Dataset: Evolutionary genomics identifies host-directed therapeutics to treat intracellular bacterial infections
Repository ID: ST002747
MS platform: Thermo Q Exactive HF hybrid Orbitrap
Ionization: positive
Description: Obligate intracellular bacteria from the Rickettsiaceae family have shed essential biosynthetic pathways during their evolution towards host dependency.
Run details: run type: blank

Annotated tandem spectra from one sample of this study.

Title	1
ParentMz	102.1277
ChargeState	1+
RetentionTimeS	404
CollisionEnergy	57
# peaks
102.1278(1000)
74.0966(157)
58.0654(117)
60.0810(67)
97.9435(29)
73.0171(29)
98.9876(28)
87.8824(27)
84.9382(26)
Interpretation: C6H16N+; most likely C6H15N as [M+H]+. No structure assigned. Likely class: Organonitrogen compounds.
Possible structures for C6H15N [M+H]+ (probability): Triethylamine, CCN(CC)CC 49%; hexylamine, CCCCCCN 10%; 1,3-Dimethylbutylamine, CC(C)CC(C)N 6%; something else 35%
Assigned peaks: 58.0654: C3H8N+ loss of C3H8; 60.0810: C3H10N+ loss of C3H6; 74.0966: C4H12N+ loss of C2H4; 102.1278: precursor

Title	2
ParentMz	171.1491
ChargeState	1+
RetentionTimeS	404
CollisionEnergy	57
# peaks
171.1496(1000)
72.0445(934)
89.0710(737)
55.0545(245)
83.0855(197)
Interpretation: C9H19N2O+; most likely C9H18N2O as [M+H]+. No structure assigned.
Possible structures for C9H18N2O [M+H]+ (probability): 3-Cyclohexyl-1,1-dimethylurea, CN(C)C(=O)NC1CCCCC1 28%; something else 72%
Assigned peaks: 55.0545: C4H7+ loss of C5H12N2O; 72.0445: C3H6NO+ loss of C6H13N; 83.0855: C6H11+ loss of C3H8N2O; 89.0710: C3H9N2O+ loss of C6H10; 171.1496: precursor

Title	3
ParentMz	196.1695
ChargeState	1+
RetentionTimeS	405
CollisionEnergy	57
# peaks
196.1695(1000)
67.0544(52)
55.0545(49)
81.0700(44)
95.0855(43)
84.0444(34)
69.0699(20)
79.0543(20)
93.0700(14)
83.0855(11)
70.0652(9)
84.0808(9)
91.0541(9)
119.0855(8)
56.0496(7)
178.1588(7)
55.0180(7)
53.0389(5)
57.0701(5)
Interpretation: C12H22NO+; most likely C12H21NO as [M+H]+. No structure assigned.
Possible structures for C12H21NO [M+H]+ (probability): 5-[(E)-oct-1-enyl]pyrrolidin-2-one, CCCCCCC=CC1CCC(=O)N1 17%; something else 83%
Assigned peaks: 53.0389: C4H5+ loss of C8H17NO; 55.0180: C3H3O+ loss of C9H19N; 55.0545: C4H7+ loss of C8H15NO; 56.0496: C3H6N+ loss of C9H16O; 57.0701: C4H9+ loss of C8H13NO; 67.0544: C5H7+ loss of C7H15NO; 69.0699: C5H9+ loss of C7H13NO; 70.0652: C4H8N+ loss of C8H14O; 79.0543: C6H7+ loss of C6H15NO; 81.0700: C6H9+ loss of C6H13NO; 83.0855: C6H11+ loss of C6H11NO; 84.0444: C4H6NO+ loss of C8H16; 84.0808: C5H10N+ loss of C7H12O; 91.0541: C7H7+ loss of C5H15NO; 93.0700: C7H9+ loss of C5H13NO; 95.0855: C7H11+ loss of C5H11NO; 119.0855: C9H11+ loss of C3H11NO; 178.1588: C12H20N+ loss of H2O; 196.1695: precursor

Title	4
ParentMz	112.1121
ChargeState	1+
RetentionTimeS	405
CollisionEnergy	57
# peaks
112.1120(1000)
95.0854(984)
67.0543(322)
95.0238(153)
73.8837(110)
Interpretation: The ion is C7H14N+.
Assigned peaks: 67.0543: C5H7+ loss of C2H7N; 95.0854: C7H11+ loss of NH3; 112.1120: precursor

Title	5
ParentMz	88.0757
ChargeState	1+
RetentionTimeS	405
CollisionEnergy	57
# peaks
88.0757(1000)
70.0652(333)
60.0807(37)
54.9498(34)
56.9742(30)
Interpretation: The ion is C4H10NO+.
Possible structures for C4H9NO [M+H]+ (probability): 2-(1-Aziridinyl)ethanol, OCCN1CC1 4%; 1-aminocyclobutan-1-ol, NC1(O)CCC1 4%; 1-(methylamino)prop-2-en-1-ol, C=CC(O)NC 3%; something else 89%
Assigned peaks: 60.0807: C3H10N+ loss of CO; 70.0652: C4H8N+ loss of H2O; 88.0757: precursor
